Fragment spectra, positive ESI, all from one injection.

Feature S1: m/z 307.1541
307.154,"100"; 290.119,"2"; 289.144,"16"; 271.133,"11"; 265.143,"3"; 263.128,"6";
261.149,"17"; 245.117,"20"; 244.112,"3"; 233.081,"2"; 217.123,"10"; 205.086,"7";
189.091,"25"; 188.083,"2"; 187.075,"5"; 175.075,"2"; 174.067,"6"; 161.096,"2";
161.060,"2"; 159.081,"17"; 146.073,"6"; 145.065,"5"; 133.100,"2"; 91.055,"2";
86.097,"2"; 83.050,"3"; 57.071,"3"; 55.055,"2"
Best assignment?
Not annotated. tR 2.6 min.

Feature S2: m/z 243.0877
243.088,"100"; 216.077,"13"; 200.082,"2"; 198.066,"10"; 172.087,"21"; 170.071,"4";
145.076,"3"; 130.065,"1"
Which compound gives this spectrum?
Level 2: lumichrome | C12H10N4O2 | [M+H]+ | n1c(O)nc2nc3cc(C)c(C)cc3nc2c1O. tR 2.4 min.
Peaks: m/z 130.065 C9H8N+ (C3H3N3O2 lost); m/z 145.076 C9H9N2+ (C3H2N2O2 lost); m/z 170.071 C10H8N3+ (C2H3NO2 lost); m/z 172.087 C10H10N3+ (C2HNO2 lost); m/z 198.066 C11H8N3O+ (CH3NO lost); m/z 200.082 C11H10N3O+ (HNCO lost); m/z 216.077 C11H10N3O2+ (HCN lost); m/z 243.088 C12H11N4O2+ (precursor)

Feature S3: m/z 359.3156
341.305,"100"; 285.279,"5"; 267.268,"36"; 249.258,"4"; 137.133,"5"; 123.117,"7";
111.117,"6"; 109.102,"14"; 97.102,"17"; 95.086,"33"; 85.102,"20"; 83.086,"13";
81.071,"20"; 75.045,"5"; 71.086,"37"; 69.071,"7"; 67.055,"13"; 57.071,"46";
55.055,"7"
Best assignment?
Lipid MG 18:0 (C21H42O4, [M+H]+), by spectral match. tR 6.2 min.
Peaks: m/z 55.055 C4H7+; m/z 57.071 C4H9+; m/z 67.055 C5H7+; m/z 69.071 C5H9+; m/z 71.086 C5H11+; m/z 75.045 C3H7O2+; m/z 81.071 C6H9+; m/z 83.086 C6H11+; m/z 85.102 C6H13+; m/z 95.086 C7H11+; m/z 97.102 C7H13+; m/z 109.102 C8H13+; m/z 111.117 C8H15+; m/z 123.117 C9H15+; m/z 137.133 C10H17+; m/z 249.258 C18H33+ (C3H10O4 lost); m/z 267.268 C18H35O+ (C3H8O3 lost); m/z 285.279 C18H37O2+ (C3H6O2 lost); m/z 341.305 C21H41O3+ (H2O lost)

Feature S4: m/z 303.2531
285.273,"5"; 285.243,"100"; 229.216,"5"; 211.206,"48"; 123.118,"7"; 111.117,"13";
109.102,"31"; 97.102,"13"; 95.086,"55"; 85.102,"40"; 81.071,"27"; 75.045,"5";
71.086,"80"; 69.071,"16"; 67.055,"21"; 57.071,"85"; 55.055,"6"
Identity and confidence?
MG 14:0, C17H34O4, [M+H]+ (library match). tR 5.1 min.
Peaks: m/z 55.055 C4H7+; m/z 57.071 C4H9+; m/z 67.055 C5H7+; m/z 69.071 C5H9+; m/z 71.086 C5H11+; m/z 75.045 C3H7O2+; m/z 81.071 C6H9+; m/z 85.102 C6H13+; m/z 95.086 C7H11+; m/z 97.102 C7H13+; m/z 109.102 C8H13+ (C9H22O4 lost); m/z 111.117 C8H15+ (C9H20O4 lost); m/z 123.118 C9H15+ (C8H20O4 lost); m/z 211.206 C14H27O+ (C3H8O3 lost); m/z 285.243 C17H33O3+ (H2O lost)

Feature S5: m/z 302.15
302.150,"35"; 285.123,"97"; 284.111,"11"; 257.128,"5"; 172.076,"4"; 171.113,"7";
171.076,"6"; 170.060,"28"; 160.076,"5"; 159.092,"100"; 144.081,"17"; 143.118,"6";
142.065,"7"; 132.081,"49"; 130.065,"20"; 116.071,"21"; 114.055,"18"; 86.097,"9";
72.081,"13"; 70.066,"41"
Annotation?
Tentative: trp-pro (C16H19N3O3, [M+H]+), NC(Cc1c[nH]c2ccccc12)C(=O)N1CCCC1C(=O)O, or a close isomer. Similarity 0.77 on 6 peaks. tR 2.0 min.
Peaks: m/z 132.081 C9H10N+ (C7H10N2O3 lost); m/z 144.081 C10H10N+ (C6H10N2O3 lost); m/z 159.092 C10H11N2+ (C6H9NO3 lost); m/z 170.060 C11H8NO+ (C5H12N2O2 lost); m/z 257.128 C15H17N2O2+ (CH3NO lost); m/z 285.123 C16H17N2O3+ (NH3 lost); m/z 302.150 C16H20N3O3+ (precursor)

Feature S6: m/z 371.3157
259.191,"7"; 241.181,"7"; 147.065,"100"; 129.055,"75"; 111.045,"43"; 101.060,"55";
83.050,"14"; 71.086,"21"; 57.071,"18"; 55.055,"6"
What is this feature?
Neutral formula C22H42O4 ([M+H]+); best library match Di(2-ethylhexyl) adipate, SMILES CCCCC(CC)COC(=O)CCCCC(=O)OCC(CC)CCCC. Stereochemistry is not determined. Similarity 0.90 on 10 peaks. tR 4.6 min.
Peaks: m/z 55.055 C4H7+; m/z 57.071 C4H9+; m/z 71.086 C5H11+; m/z 83.050 C5H7O+; m/z 101.060 C5H9O2+; m/z 111.045 C6H7O2+; m/z 129.055 C6H9O3+; m/z 147.065 C6H11O4+; m/z 241.181 C14H25O3+ (C8H18O lost); m/z 259.191 C14H27O4+ (C8H16 lost)

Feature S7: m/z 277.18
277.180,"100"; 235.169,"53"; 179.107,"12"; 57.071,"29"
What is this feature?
Unknown. tR 4.7 min.

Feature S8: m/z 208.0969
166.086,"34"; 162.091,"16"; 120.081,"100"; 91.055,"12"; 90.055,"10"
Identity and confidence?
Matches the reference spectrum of N-acetylphenylalanine. Formula C11H13NO3, ion [M+H]+, structure CC(=O)NC(Cc1ccccc1)C(=O)O. tR 2.0 min.
Peaks: m/z 120.081 C8H10N+ phenylalanine immonium; m/z 162.091 C10H12NO+ (CH2O2 lost); m/z 166.086 C9H12NO2+ (C2H2O lost)

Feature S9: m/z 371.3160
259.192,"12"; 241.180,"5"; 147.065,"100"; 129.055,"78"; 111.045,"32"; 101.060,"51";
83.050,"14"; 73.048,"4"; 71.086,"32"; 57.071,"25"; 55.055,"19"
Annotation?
Di(2-ethylhexyl) adipate, C22H42O4, [M+H]+, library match (level 2). SMILES CCCCC(CC)COC(=O)CCCCC(=O)OCC(CC)CCCC. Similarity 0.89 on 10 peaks. tR 5.0 min.
Peaks: m/z 55.055 C4H7+; m/z 57.071 C4H9+; m/z 71.086 C5H11+; m/z 83.050 C5H7O+; m/z 101.060 C5H9O2+; m/z 111.045 C6H7O2+; m/z 129.055 C6H9O3+; m/z 147.065 C6H11O4+; m/z 241.180 C14H25O3+ (C8H18O lost); m/z 259.192 C14H27O4+ (C8H16 lost)

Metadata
Species: Nigrospora oryzae
Mass spectrometer: Q Exactive Plus
Preparation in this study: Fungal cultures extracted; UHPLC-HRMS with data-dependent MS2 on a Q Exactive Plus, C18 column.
Method: UHPLC-HRMS ddMS2 C18 Q Exactive Plus
Data set: environmental fungi dataset 01
